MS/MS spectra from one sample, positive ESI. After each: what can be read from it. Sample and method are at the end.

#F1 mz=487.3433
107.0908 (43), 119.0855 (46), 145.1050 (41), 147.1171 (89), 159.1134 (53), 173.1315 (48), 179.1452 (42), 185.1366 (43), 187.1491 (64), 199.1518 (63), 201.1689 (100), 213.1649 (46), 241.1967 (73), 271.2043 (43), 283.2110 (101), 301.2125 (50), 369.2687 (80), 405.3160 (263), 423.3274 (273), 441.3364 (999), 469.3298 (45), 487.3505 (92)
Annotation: C30H47O5+; most likely C30H46O5 as [M+H]+. No structure assigned. RT 334 s.
Peaks: 469.3298: C30H45O4+ loss of H2O; 441.3364: C29H45O3+ loss of CH2O2; 423.3274: C29H43O2+ loss of CH2O2 + H2O; 405.3160: C29H41O+ loss of CH6O4; 271.2043: C19H27O+; 241.1967: C18H25+; 213.1649: C16H21+; 187.1491: C14H19+; 173.1315: C13H17+; 147.1171: C11H15+; 119.0855: C9H11+

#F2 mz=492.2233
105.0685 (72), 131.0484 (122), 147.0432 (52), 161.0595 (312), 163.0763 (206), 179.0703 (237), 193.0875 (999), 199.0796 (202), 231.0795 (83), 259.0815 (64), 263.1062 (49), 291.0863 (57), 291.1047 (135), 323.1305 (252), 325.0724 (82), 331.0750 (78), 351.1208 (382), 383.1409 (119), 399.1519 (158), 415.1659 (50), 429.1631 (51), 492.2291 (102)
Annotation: C25H34NO9+; most likely C25H30O9 as [M+NH4]+. No structure assigned. RT 300 s.
Candidates for C25H30O9 [M+NH4]+, with the chance of each: COCC=Cc1ccc(OC(COC(C)=O)C(OC(C)=O)c2ccc(O)c(OC)c2)c(OC)c1 (in silico): 0.09; COc1cc(C(OC)C(COC(C)=O)Oc2ccc(C=CCOC(C)=O)cc2OC)ccc1O (in silico): 0.08; none of these: 0.83
Peaks: 492.2291: C25H34NO9+ precursor; 291.0863: C15H15O6+; 263.1062: C18H15O2+; 259.0815: C11H15O7+; 231.0795: C17H11O+; 193.0875: C11H13O3+; 179.0703: C10H11O3+; 163.0763: C10H11O2+; 161.0595: C10H9O2+; 147.0432: C9H7O2+; 131.0484: C9H7O+; 105.0685: C8H9+

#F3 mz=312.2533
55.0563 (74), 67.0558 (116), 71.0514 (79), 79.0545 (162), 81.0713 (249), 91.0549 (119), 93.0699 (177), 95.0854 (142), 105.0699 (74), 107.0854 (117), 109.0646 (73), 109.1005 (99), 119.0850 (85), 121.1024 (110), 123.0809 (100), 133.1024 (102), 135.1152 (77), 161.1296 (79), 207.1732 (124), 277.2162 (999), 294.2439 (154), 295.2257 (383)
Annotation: Level 3: related to the [M+NH4]+ ion of 5-(1,2,4a,5-tetramethyl-7-oxo-3,4,8,8a-tetrahydro-2H-naphthalen-1-yl)-3-methylpentanoic acid, CC1=CC(=O)CC2C1(C)CCC(C)C2(C)CCC(C)CC(=O)O, with -C2H2 (-26.0157 Da). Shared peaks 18, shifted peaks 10. So [M+NH4]+ of C18H30O3. The link is tentative. RT 323 s.
Peaks: 295.2257: C18H31O3+ loss of NH3; 277.2162: C18H29O2+ loss of H2O + NH3; 133.1024: C10H13+; 123.0809: C8H11O+; 121.1024: C9H13+; 119.0850: C9H11+; 109.1005: C8H13+; 109.0646: C7H9O+; 107.0854: C8H11+; 105.0699: C8H9+; 95.0854: C7H11+; 93.0699: C7H9+; 91.0549: C7H7+; 81.0713: C6H9+; 79.0545: C6H7+; 67.0558: C5H7+

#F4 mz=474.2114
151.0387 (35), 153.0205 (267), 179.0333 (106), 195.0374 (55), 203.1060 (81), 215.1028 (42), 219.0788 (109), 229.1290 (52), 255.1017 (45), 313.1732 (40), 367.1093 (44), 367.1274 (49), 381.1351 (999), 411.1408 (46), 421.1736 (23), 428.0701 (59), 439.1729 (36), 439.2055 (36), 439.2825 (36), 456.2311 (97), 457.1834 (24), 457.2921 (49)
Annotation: The ion is C25H32NO8+. This ion alone may not settle the call. RT 302 s.
Peaks: 411.1408: C23H23O7+ loss of C2H9NO; 381.1351: C22H21O6+ loss of C3H11NO2; 255.1017: C16H15O3+; 219.0788: C16H11O+; 203.1060: C13H15O2+; 179.0333: C9H7O4+

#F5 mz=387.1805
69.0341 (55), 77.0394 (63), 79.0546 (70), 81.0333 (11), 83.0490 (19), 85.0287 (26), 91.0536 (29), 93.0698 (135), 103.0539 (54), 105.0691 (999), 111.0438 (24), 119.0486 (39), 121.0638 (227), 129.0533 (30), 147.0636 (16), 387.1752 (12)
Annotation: C22H27O6+; most likely C22H26O6 as [M+H]+. No structure assigned. RT 326 s.
Candidates for C22H26O6 [M+H]+, with the chance of each: Cc1ccc(C2OC3COC(c4ccc(C)cc4)OC3C(C(O)CO)O2)cc1: 0.51; Cc1ccc(C2OCC(C3OC(c4ccc(C)cc4)OC3C(O)CO)O2)cc1: 0.05; Cc1ccc(C2OCC(C(O)C(O)C3COC(c4ccc(C)cc4)O3)O2)cc1: 0.04; none of these: 0.40
Peaks: 121.0638: C8H9O+; 105.0691: C8H9+; 103.0539: C8H7+; 93.0698: C7H9+; 79.0546: C6H7+; 77.0394: C6H5+; 69.0341: C4H5O+

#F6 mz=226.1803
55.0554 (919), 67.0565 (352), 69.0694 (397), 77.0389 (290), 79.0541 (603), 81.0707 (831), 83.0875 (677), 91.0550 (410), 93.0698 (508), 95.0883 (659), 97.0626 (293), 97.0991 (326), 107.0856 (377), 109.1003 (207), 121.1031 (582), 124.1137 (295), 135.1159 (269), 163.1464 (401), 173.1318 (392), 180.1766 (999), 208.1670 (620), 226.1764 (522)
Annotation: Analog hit: FA 13:1;O2 | [M+H-H2O]+ | delta -0.9840 | +HN -O. (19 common, 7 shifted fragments) Ion formula C13H24NO2+. Most simply O replaced by NH (such as acid to amide), position undetermined. The link is tentative. RT 294 s.
Peaks: 180.1766: C12H22N+ loss of CH2O2; 135.1159: C10H15+ loss of C3H9NO2; 124.1137: C8H14N+; 109.1003: C8H13+; 107.0856: C8H11+; 93.0698: C7H9+; 81.0707: C6H9+; 79.0541: C6H7+; 69.0694: C5H9+; 55.0554: C4H7+

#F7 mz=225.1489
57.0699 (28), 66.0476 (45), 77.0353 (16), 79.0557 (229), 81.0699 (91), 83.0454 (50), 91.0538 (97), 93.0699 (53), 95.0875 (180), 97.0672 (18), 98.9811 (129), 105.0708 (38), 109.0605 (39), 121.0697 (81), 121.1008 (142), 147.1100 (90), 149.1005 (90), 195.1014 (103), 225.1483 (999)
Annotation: The ion is C13H21O3+. RT 314 s.
Peaks: 225.1483: C13H21O3+ precursor; 195.1014: C11H15O3+ loss of C2H6; 121.1008: C9H13+; 105.0708: C8H9+; 93.0699: C7H9+; 91.0538: C7H7+; 81.0699: C6H9+; 79.0557: C6H7+; 57.0699: C4H9+

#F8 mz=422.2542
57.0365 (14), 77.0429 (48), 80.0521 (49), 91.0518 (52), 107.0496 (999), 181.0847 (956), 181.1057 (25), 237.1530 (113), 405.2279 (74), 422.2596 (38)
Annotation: C23H36NO6+; most likely C23H32O6 as [M+NH4]+. No structure assigned. RT 339 s.
Peaks: 422.2596: C23H36NO6+ precursor; 405.2279: C23H33O6+ loss of NH3; 181.0847: C10H13O3+; 107.0496: C7H7O+

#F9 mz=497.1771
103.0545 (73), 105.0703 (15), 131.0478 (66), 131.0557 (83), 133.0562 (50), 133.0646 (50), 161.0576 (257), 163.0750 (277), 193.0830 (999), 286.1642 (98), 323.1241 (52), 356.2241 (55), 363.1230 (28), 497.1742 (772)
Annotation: C25H30NaO9+; most likely C25H30O9 as [M+Na]+. No structure assigned. RT 299 s.
Candidates for C25H30O9 [M+Na]+, with the chance of each: COc1cc(C(OC)C(COC(C)=O)Oc2ccc(C=CCOC(C)=O)cc2OC)ccc1O (in silico): 0.06; COCC=Cc1ccc(OC(COC(C)=O)C(OC(C)=O)c2ccc(O)c(OC)c2)c(OC)c1 (in silico): 0.03; COc1ccc(C(OC(C)=O)C(COC(C)=O)Oc2ccc(C(C)OC(C)=O)cc2)cc1OC: 0.03; none of these: 0.88
Peaks: 497.1742: C25H30NaO9+ precursor; 323.1241: C18H20NaO4+; 193.0830: C9H14NaO3+; 163.0750: C10H11O2+; 161.0576: C8H10NaO2+; 133.0646: C9H9O+; 131.0478: C7H8NaO+; 103.0545: C8H7+

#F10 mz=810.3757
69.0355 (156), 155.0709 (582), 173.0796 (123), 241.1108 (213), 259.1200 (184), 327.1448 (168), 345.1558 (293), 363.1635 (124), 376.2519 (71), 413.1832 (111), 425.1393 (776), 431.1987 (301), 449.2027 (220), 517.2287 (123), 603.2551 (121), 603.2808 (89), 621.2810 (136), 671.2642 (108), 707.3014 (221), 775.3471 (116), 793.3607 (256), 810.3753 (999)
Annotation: The ion is C36H60NO19+. RT 328 s.
Peaks: 810.3753: C36H60NO19+ precursor; 775.3471: C36H55O18+ loss of H2O + NH3; 621.2810: C28H45O15+; 603.2551: C24H43O17+; 517.2287: C24H37O12+; 449.2027: C20H33O11+; 431.1987: C31H27O2+; 425.1393: C27H21O5+; 413.1832: C20H29O9+; 376.2519: C22H34NO4+; 363.1635: C16H27O9+; 345.1558: C16H25O8+; 327.1448: C16H23O7+; 259.1200: C12H19O6+; 173.0796: C8H13O4+; 155.0709: C8H11O3+

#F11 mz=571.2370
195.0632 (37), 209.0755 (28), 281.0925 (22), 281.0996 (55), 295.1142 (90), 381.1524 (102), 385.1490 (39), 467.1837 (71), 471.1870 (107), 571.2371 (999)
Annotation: C25H40NaO13+; most likely C25H40O13 as [M+Na]+. No structure assigned. Likely class: Carboxylic acids and derivatives. RT 303 s.
Candidates for C25H40O13 [M+Na]+, with the chance of each: COC(=O)CC(C)OC(=O)CC(C)OC(=O)CC(C)OC(=O)CC(C)OC(=O)CC(C)OC(=O)CC(C)O (in silico): 0.18; CCC(O)C(=O)OC(CC)C(=O)OC(CC)C(=O)OC(CC)C(=O)OC(CC)C(=O)OC(CC)C(=O)OC: 0.04; none of these: 0.78
Peaks: 571.2371: C25H40NaO13+ precursor; 281.0996: C12H18NaO6+; 195.0632: C8H12NaO4+

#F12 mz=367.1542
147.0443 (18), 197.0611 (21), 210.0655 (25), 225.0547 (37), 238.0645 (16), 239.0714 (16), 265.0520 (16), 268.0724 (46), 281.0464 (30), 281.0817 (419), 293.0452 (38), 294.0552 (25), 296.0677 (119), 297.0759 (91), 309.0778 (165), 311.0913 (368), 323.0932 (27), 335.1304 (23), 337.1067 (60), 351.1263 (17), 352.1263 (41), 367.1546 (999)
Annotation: C22H23O5+; most likely C22H22O5 as [M+H]+. No structure assigned. RT 350 s.
Peaks: 367.1546: C22H23O5+ precursor; 351.1263: C21H19O5+ loss of CH4; 337.1067: C20H17O5+ loss of C2H6; 335.1304: C21H19O4+ loss of CH4O; 323.0932: C19H15O5+ loss of C3H8; 311.0913: C18H15O5+ loss of C4H8; 309.0778: C18H13O5+ loss of C4H10; 297.0759: C17H13O5+ loss of C5H10; 281.0817: C17H13O4+ loss of C5H10O; 281.0464: C16H9O5+ loss of C6H14; 225.0547: C14H9O3+; 197.0611: C13H9O2+; 147.0443: C9H7O2+

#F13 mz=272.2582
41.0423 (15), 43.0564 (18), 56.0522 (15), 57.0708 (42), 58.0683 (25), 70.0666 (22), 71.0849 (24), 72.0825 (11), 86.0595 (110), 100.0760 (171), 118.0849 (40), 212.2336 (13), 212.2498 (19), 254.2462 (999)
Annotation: The ion is C16H34NO2+. Possibly formed in the source. RT 349 s.
Peaks: 254.2462: C16H32NO+ loss of H2O; 100.0760: C5H10NO+; 86.0595: C4H8NO+; 57.0708: C4H9+

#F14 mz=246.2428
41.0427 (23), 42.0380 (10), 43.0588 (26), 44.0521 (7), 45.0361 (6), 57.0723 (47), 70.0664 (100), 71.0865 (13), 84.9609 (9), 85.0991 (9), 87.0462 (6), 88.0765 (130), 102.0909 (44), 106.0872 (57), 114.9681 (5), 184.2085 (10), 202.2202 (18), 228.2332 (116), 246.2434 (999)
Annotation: The ion is C14H32NO2+. RT 290 s.
Peaks: 246.2434: C14H32NO2+ precursor; 228.2332: C14H30NO+ loss of H2O; 71.0865: C5H11+

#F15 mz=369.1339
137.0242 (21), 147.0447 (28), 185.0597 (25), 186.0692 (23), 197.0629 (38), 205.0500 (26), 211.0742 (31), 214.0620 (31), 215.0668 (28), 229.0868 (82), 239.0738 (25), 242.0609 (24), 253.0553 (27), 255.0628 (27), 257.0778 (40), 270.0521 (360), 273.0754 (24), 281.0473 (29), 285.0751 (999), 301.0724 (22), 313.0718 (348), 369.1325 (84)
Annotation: C21H21O6+; most likely C21H20O6 as [M+H]+. No structure assigned. RT 336 s.
Candidates for C21H20O6 [M+H]+, with the chance of each: Glycycoumarin, COc1c(CC=C(C)C)c(O)cc2oc(=O)c(-c3ccc(O)cc3O)cc12: 0.29; Ebenfuran III, COc1cc2oc(-c3ccc(O)cc3O)c(C=O)c2c(O)c1CC=C(C)C: 0.08; COc1cc2oc(=O)c(-c3ccc(O)cc3O)cc2c(O)c1CC=C(C)C: 0.05; none of these: 0.58
Peaks: 369.1325: C21H21O6+ precursor; 313.0718: C17H13O6+ loss of C4H8; 285.0751: C16H13O5+ loss of C5H8O; 229.0868: C14H13O3+

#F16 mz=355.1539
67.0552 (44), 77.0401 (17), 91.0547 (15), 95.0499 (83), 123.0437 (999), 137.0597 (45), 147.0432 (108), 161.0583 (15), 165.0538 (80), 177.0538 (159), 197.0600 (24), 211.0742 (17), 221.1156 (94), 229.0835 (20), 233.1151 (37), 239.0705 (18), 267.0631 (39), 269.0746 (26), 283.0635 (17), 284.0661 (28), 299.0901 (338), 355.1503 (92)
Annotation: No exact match. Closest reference: Preglabridin, CC(C)=CCc1c(O)ccc2c1OCC(c1ccc(O)cc1O)C2 ([M+H]+ 327.1591), shifted by +27.9949 (+CO). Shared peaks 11, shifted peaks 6. That gives C21H22O5 ([M+H]+). The formula is firmer than the structure. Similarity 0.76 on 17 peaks. RT 346 s.
Peaks: 299.0901: C17H15O5+ loss of C4H8; 239.0705: C15H11O3+; 211.0742: C14H11O2+; 177.0538: C10H9O3+; 165.0538: C9H9O3+; 147.0432: C9H7O2+; 137.0597: C8H9O2+; 123.0437: C7H7O2+; 95.0499: C6H7O+; 91.0547: C7H7+

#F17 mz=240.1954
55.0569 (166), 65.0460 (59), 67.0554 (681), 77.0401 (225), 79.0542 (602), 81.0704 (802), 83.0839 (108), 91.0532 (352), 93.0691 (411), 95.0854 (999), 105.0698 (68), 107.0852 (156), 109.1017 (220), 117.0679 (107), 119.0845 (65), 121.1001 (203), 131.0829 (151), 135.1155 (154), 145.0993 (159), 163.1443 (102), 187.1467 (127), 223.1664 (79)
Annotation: The ion is C14H26NO2+. RT 316 s.
Peaks: 187.1467: C14H19+ loss of 2 H2O + NH3; 121.1001: C9H13+; 119.0845: C9H11+; 109.1017: C8H13+; 107.0852: C8H11+; 105.0698: C8H9+; 95.0854: C7H11+; 93.0691: C7H9+; 91.0532: C7H7+; 81.0704: C6H9+; 79.0542: C6H7+; 77.0401: C6H5+; 67.0554: C5H7+

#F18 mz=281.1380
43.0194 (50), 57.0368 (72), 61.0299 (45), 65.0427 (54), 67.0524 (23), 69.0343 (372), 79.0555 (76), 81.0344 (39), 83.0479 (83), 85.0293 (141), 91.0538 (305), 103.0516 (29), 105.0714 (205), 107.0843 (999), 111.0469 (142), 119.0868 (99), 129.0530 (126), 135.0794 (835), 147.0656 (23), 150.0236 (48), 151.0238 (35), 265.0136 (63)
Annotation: The ion is C15H21O5+. RT 360 s.
Candidates for C15H22O6 [M+H-H2O]+, with the chance of each: Cc1ccc(C2OC(CO)C(O)C(C(O)CO)O2)cc1C: 0.27; Cc1ccc(C2OCC(O)C(C(O)C(O)CO)O2)cc1C: 0.09; Cc1ccc(C2OCC(O)C(C(O)C(O)CO)O2)c(C)c1: 0.07; none of these: 0.57
Peaks: 135.0794: C9H11O+; 119.0868: C9H11+; 107.0843: C8H11+; 105.0714: C8H9+; 91.0538: C7H7+; 85.0293: C4H5O2+; 83.0479: C5H7O+; 79.0555: C6H7+; 69.0343: C4H5O+; 61.0299: C2H5O2+; 43.0194: C2H3O+

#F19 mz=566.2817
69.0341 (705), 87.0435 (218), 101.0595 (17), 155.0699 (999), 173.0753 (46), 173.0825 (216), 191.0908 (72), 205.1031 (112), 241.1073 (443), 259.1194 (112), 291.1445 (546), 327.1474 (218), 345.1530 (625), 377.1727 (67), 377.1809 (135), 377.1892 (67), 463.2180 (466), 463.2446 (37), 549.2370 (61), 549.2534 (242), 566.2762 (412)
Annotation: C25H44NO13+; most likely C25H40O13 as [M+NH4]+. No structure assigned. RT 303 s.
Candidates for C25H40O13 [M+NH4]+, with the chance of each: COC(=O)CC(C)OC(=O)CC(C)OC(=O)CC(C)OC(=O)CC(C)OC(=O)CC(C)OC(=O)CC(C)O (in silico): 0.19; none of these: 0.81
Peaks: 566.2762: C25H44NO13+ precursor; 549.2534: C25H41O13+ loss of NH3; 463.2180: C21H35O11+; 377.1809: C17H29O9+; 345.1530: C16H25O8+; 327.1474: C16H23O7+; 291.1445: C13H23O7+; 259.1194: C12H19O6+; 241.1073: C12H17O5+; 205.1031: C16H13+; 191.0908: C8H15O5+; 173.0825: C8H13O4+; 155.0699: C8H11O3+; 87.0435: C4H7O2+; 69.0341: C4H5O+

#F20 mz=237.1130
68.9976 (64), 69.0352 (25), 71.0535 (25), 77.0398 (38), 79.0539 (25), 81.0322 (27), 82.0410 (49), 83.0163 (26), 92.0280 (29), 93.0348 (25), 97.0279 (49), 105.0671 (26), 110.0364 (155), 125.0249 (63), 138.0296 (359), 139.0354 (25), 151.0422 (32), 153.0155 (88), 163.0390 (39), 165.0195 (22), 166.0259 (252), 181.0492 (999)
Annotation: The ion is C13H17O4+. Possibly formed in the source. RT 353 s.
Peaks: 181.0492: C9H9O4+ loss of C4H8; 125.0249: C6H5O3+; 97.0279: C5H5O2+; 68.9976: C3HO2+

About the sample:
Source given for the study: unidentified soil organisms
Mass spectrometer: TripleTOF 5600
Study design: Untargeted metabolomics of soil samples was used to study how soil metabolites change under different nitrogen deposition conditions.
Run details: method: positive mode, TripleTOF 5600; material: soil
Title: Nitrogen deposition soil samples
Keywords: untargeted soil metabolomics
MassIVE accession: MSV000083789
